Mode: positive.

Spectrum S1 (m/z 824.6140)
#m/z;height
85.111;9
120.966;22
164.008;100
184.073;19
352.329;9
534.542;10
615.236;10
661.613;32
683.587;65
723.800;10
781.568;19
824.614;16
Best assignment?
Likely formula C45H88NO8P ([M+Na]+, ion C45H88NNaO8P+). (p = 0.94).
Peak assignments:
  824.614 C45H88NNaO8P+ precursor
  164.008 C2H8NNaO4P+

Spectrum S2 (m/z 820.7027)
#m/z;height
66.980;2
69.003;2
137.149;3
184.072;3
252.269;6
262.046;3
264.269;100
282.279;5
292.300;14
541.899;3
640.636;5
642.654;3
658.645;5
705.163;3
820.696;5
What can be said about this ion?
Likely formula C50H95NO8 ([M+H-H2O]+, ion C50H94NO7+). Class: Sphingolipids. (p = 0.95).
Peak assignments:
  820.696 C50H94NO7+ precursor
  292.300 C20H38N+
  282.279 C18H36NO+
  264.269 C18H34N+
  252.269 C17H34N+

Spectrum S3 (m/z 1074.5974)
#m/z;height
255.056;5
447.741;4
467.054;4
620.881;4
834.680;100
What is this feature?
No annotation.

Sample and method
Species: Homo sapiens
Mass spectrometer: Thermo Q Exactive Orbitrap
Study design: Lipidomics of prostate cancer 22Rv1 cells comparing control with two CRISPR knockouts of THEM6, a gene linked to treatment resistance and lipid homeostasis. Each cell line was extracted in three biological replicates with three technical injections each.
Sample: material: prostate cancer cells; extract: butanol-methanol 1:1; strain: 22Rv1; genotype: THEM6 knockout 1 (CRISPR); chromatography: Reversed phase; Acquity CSH C18 (100 x 2.1mm, 1.7um)
Title: THEM6-mediated lipid remodelling sustains stress resistance in cancer (Part 2)
